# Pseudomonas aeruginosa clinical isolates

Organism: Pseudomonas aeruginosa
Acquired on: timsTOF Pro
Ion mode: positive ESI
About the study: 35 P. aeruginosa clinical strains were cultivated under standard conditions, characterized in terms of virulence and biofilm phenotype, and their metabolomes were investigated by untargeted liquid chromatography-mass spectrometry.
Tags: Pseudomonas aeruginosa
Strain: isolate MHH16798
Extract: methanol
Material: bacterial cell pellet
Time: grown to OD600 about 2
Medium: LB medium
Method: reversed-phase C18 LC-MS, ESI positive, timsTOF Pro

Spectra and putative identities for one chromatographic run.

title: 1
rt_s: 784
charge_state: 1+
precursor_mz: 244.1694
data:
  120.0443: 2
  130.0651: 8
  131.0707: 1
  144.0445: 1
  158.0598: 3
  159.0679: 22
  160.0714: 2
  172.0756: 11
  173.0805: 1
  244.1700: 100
HHQ, CCCCCCCc1cc(=O)c2ccccc2[nH]1; C16H21NO, [M+H]+. No standard was run. Class: Quinolines and derivatives. Confidence 0.97.
Peaks:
  m/z 120.0443 C7H6NO+
  m/z 130.0651 C9H8N+
  m/z 144.0445 C9H6NO+ (*c1cc(=O)c2ccccc2[nH]1)
  m/z 158.0598 C10H8NO+ (*Cc1cc(=O)c2ccccc2[nH]1)
  m/z 159.0679 C10H9NO+•
  m/z 172.0756 C11H10NO+ (*CCc1cc(=O)c2ccccc2[nH]1)
  m/z 244.1700 precursor
Ranked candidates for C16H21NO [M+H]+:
  HHQ, CCCCCCCc1cc(=O)c2ccccc2[nH]1: 0.97
  other: 0.03

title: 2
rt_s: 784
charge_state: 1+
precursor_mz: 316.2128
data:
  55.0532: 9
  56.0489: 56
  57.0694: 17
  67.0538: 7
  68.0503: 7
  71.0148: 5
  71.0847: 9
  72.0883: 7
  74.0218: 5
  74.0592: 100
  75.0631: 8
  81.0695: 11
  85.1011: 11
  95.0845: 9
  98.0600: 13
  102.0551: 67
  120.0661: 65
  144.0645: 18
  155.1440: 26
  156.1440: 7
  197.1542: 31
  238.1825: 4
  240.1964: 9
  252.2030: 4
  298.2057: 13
Level 2: C16H29NO5 | [M+H]+ | C(CO)C(NC(=O)CC(=O)CCCCCCCCC)C(=O)O.
Peaks:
  m/z 56.0489 C3H6N+
  m/z 57.0694 C4H9+ (*CCCC)
  m/z 67.0538 C5H7+
  m/z 71.0847 C5H11+ (*CCCCC)
  m/z 74.0592 C3H8NO+
  m/z 81.0695 C6H9+
  m/z 85.1011 C6H13+ (*CCCCCC)
  m/z 98.0600 C5H8NO+
  m/z 102.0551 C4H8NO2+
  m/z 120.0661 C4H10NO3+ (*NC(CCO)C(=O)O)
  m/z 155.1440 C10H19O+ (*C(=O)CCCCCCCCC)
  m/z 197.1542 C12H21O2+ (*C(=O)CC(=O)CCCCCCCCC)
  m/z 240.1964 C14H26NO2+ loss of C2H4O3

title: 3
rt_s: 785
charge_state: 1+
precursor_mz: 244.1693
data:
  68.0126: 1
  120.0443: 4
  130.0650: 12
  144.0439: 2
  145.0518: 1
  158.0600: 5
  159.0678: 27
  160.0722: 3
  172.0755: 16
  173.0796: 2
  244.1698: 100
[M+H]+, C16H21NO, CCCCCCCc1cc(=O)c2ccccc2[nH]1, HHQ [level 2] A positional isomer or stereoisomer could give the same spectrum. Class: Quinolines and derivatives.
Peaks:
  m/z 68.0126 C3H2NO+
  m/z 120.0443 C7H6NO+
  m/z 130.0650 C9H8N+
  m/z 144.0439 C9H6NO+ (*c1cc(=O)c2ccccc2[nH]1)
  m/z 158.0600 C10H8NO+ (*Cc1cc(=O)c2ccccc2[nH]1)
  m/z 159.0678 C10H9NO+•
  m/z 172.0755 C11H10NO+ (*CCc1cc(=O)c2ccccc2[nH]1)
  m/z 244.1698 precursor

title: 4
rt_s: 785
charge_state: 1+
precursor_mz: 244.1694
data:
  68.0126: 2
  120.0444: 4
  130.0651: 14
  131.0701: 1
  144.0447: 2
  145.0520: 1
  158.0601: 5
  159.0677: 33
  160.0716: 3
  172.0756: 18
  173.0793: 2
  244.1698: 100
Neutral formula C16H21NO ([M+H]+); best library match HHQ, SMILES CCCCCCCc1cc(=O)c2ccccc2[nH]1. Belongs to Organoheterocyclic compounds / Quinolines and derivatives.
Peaks:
  m/z 68.0126 C3H2NO+
  m/z 120.0444 C7H6NO+
  m/z 130.0651 C9H8N+
  m/z 144.0447 C9H6NO+ (*c1cc(=O)c2ccccc2[nH]1)
  m/z 158.0601 C10H8NO+ (*Cc1cc(=O)c2ccccc2[nH]1)
  m/z 159.0677 C10H9NO+•
  m/z 172.0756 C11H10NO+ (*CCc1cc(=O)c2ccccc2[nH]1)
  m/z 244.1698 precursor

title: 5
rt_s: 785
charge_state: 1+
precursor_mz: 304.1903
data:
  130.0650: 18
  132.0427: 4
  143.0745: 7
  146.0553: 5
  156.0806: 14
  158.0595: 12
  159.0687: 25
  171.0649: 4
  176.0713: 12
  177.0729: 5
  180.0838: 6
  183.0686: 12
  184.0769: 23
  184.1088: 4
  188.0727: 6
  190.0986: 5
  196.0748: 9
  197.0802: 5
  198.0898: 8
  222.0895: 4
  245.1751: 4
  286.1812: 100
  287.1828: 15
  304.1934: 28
Ion formula C18H26NO3+; adduct and structure open. Confidence 0.96.
Peaks:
  m/z 130.0650 C9H8N+
  m/z 156.0806 C11H10N+
  m/z 158.0595 C10H8NO+
  m/z 159.0687 C10H9NO+•
  m/z 176.0713 C10H10NO2+
  m/z 286.1812 C18H24NO2+ loss of H2O
  m/z 304.1934 precursor

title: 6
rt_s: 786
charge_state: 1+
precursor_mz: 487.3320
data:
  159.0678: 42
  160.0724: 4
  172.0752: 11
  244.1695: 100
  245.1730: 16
Ion formula C32H43N2O2+; adduct and structure open. Class: Quinolines and derivatives. Confidence 0.99.
Peaks:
  m/z 159.0678 C10H9NO+•
  m/z 172.0752 C11H10NO+
  m/z 244.1695 C16H22NO+

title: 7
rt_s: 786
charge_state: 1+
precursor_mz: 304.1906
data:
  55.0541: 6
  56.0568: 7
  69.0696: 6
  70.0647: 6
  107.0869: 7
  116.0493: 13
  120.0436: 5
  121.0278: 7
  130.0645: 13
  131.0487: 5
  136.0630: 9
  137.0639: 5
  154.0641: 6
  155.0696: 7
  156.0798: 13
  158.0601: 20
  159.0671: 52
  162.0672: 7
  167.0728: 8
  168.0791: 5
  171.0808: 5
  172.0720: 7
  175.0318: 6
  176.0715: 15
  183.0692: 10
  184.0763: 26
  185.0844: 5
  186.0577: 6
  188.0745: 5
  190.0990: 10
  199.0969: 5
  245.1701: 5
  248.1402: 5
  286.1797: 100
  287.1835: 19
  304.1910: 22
Ion formula C18H26NO3+; adduct and structure open. Confidence 0.94.
Peaks:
  m/z 55.0541 C4H7+
  m/z 69.0696 C5H9+
  m/z 70.0647 C4H8N+
  m/z 116.0493 C8H6N+
  m/z 120.0436 C7H6NO+
  m/z 121.0278 C7H5O2+
  m/z 130.0645 C9H8N+
  m/z 131.0487 C9H7O+
  m/z 155.0696 C8H11O3+
  m/z 156.0798 C11H10N+
  m/z 158.0601 C10H8NO+
  m/z 159.0671 C10H9NO+•
  m/z 171.0808 C12H11O+
  m/z 176.0715 C10H10NO2+
  m/z 190.0990 C12H14O2+•
  m/z 286.1797 C18H24NO2+ loss of H2O
  m/z 304.1910 precursor

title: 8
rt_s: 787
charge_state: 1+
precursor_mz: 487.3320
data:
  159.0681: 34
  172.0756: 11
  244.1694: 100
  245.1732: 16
Ion formula C32H43N2O2+; adduct and structure open. Class: Quinolines and derivatives. Confidence 0.99.
Peaks:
  m/z 159.0681 C10H9NO+•
  m/z 172.0756 C11H10NO+
  m/z 244.1694 C16H22NO+

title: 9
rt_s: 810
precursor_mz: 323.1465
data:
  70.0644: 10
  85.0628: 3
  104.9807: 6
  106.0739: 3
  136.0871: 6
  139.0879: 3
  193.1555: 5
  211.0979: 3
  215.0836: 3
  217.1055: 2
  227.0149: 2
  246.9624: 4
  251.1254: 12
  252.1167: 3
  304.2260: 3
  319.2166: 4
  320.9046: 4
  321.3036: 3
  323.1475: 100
Unassigned.

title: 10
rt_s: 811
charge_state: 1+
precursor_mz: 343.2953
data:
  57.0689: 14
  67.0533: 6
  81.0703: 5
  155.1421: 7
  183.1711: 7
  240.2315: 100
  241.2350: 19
Ion formula C19H39N2O3+; adduct and structure open. Class: Carboxylic acids and derivatives. Confidence 1.00.
Peaks:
  m/z 67.0533 C5H7+
  m/z 81.0703 C6H9+
  m/z 240.2315 C15H30NO+

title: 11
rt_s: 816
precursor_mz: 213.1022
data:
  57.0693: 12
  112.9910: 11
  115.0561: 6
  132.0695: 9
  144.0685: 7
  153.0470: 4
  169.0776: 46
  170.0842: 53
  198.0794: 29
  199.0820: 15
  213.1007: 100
Unassigned.

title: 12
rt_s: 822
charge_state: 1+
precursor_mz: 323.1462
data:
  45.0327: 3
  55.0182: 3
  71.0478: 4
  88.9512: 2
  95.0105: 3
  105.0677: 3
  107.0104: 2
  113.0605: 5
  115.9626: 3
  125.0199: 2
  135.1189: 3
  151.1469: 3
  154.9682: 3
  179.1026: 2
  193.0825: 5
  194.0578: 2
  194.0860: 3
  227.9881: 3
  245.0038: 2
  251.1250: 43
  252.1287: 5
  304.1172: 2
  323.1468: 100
Ion formula C15H24NaO6+; adduct and structure open. Confidence 0.91.
Peaks:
  m/z 45.0327 C2H5O+
  m/z 55.0182 C3H3O+
  m/z 95.0105 C3H4NaO2+
  m/z 107.0104 C4H4NaO2+
  m/z 113.0605 C6H9O2+
  m/z 251.1250 C12H20NaO4+ loss of C3H4O2
  m/z 323.1468 precursor
Ranked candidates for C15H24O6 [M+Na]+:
  2-[2-(2-prop-2-enoyloxypropoxy)propoxy]propyl prop-2-enoate, C=CC(=O)OCC(C)OCC(C)OCC(C)OC(=O)C=C: 0.24
  C=CC(=O)OC(C)COCC(C)OCC(C)OC(=O)C=C: 0.06
  other: 0.70

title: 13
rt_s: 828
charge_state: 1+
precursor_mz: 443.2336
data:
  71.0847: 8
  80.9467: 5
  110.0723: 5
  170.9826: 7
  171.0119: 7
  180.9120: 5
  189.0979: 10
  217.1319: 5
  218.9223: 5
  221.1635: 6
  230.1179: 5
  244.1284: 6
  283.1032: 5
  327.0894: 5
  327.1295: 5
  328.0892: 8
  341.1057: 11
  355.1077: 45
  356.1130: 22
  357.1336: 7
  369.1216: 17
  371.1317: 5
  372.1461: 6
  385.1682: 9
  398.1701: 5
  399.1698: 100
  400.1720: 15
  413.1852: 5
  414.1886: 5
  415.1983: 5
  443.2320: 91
Ion formula C28H31N2O3+; adduct and structure open. Class: Benzopyrans. Confidence 1.00.
Peaks:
  m/z 71.0847 C5H11+
  m/z 230.1179 C14H16NO2+
  m/z 341.1057 C22H15NO3+•
  m/z 399.1698 C25H23N2O3+ loss of C3H8
  m/z 413.1852 C26H25N2O3+ loss of C2H6
  m/z 443.2320 precursor

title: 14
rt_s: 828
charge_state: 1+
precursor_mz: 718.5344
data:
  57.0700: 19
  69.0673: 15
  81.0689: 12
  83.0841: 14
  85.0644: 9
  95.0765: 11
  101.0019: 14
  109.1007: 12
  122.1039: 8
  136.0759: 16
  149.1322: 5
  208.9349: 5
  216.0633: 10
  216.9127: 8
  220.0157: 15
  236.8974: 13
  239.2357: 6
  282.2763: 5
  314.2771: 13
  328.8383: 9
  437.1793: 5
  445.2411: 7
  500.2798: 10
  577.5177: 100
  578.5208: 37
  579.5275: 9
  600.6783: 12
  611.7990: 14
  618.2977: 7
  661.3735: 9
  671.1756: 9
phosphatidylethanolamine; PE 34:1; C39H76NO8P; [M+H]+. Only the total of carbons and double bonds is known.
Peaks:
  m/z 57.0700 C4H9+
  m/z 81.0689 C6H9+
  m/z 85.0644 C5H9O+
  m/z 109.1007 C8H13+
  m/z 136.0759 C8H10NO+
  m/z 149.1322 C11H17+
  m/z 216.0633 C5H15NO6P+
  m/z 220.0157 C10H7NO3P+
  m/z 577.5177 C37H69O4+

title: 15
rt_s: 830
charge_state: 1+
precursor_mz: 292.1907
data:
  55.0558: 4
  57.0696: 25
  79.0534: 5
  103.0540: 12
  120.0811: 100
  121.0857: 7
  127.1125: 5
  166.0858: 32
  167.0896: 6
Neutral formula C17H25NO3 ([M+H]+); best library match Phe-C8:0, SMILES OC(=O)C(Cc1ccccc1)NC(=O)CCCCCCC.
Peaks:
  m/z 57.0696 C4H9+ (*CCCC)
  m/z 103.0540 C8H7+
  m/z 120.0811 C8H10N+ phenylalanine immonium
  m/z 127.1125 C8H15O+ (*C(=O)CCCCCCC)
  m/z 166.0858 C9H12NO2+ (*NC(Cc1ccccc1)C(=O)O)

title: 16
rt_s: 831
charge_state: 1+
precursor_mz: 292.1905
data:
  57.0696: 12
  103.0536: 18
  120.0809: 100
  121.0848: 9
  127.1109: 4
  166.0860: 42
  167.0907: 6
[M+H]+ of Phe-C8:0 (C17H25NO3); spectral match. CCCCCCCC(=O)NC(Cc1ccccc1)C(=O)O.
Peaks:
  m/z 57.0696 C4H9+ (*CCCC)
  m/z 103.0536 C8H7+
  m/z 120.0809 C8H10N+ phenylalanine immonium
  m/z 127.1109 C8H15O+ (*C(=O)CCCCCCC)
  m/z 166.0860 C9H12NO2+ (*NC(Cc1ccccc1)C(=O)O)

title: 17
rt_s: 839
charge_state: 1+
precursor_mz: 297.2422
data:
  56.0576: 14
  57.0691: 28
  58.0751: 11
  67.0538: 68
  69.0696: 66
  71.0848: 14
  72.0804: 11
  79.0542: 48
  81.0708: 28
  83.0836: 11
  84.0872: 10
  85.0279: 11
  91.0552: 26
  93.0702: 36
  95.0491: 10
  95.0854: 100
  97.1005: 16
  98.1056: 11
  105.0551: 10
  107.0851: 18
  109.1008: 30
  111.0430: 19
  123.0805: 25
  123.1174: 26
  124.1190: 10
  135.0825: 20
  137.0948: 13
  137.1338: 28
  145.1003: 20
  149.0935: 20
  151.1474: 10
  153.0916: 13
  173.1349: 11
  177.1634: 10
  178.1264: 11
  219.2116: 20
Ion formula C18H33O3+; adduct and structure open. Confidence 1.00.
Peaks:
  m/z 57.0691 C4H9+
  m/z 67.0538 C5H7+
  m/z 69.0696 C5H9+
  m/z 71.0848 C5H11+
  m/z 79.0542 C6H7+
  m/z 81.0708 C6H9+
  m/z 85.0279 C4H5O2+
  m/z 91.0552 C7H7+
  m/z 93.0702 C7H9+
  m/z 95.0491 C6H7O+
  m/z 95.0854 C7H11+
  m/z 97.1005 C7H13+
  m/z 105.0551 C4H9O3+
  m/z 107.0851 C8H11+
  m/z 109.1008 C8H13+
  m/z 123.0805 C8H11O+
  m/z 123.1174 C9H15+
  m/z 145.1003 C11H13+
  m/z 151.1474 C11H19+
  m/z 153.0916 C9H13O2+
  m/z 177.1634 C13H21+
  m/z 219.2116 C16H27+ loss of C2H6O3

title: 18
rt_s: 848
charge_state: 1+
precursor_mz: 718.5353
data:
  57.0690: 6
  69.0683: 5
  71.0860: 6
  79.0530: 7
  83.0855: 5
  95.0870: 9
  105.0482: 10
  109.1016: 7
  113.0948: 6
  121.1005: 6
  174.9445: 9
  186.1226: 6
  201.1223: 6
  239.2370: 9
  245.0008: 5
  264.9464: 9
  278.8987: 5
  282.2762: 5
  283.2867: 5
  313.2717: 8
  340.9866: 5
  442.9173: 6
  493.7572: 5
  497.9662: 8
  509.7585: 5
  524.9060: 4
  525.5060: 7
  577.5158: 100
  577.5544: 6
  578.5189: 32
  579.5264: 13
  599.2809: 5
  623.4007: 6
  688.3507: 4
PE 34:1, C39H76NO8P, [M+H]+; phosphatidylethanolamine by its class-specific fragments.
Peaks:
  m/z 57.0690 C4H9+
  m/z 71.0860 C5H11+
  m/z 83.0855 C6H11+
  m/z 109.1016 C8H13+
  m/z 121.1005 C9H13+
  m/z 239.2370 C16H31O+
  m/z 577.5544 C38H73O3+
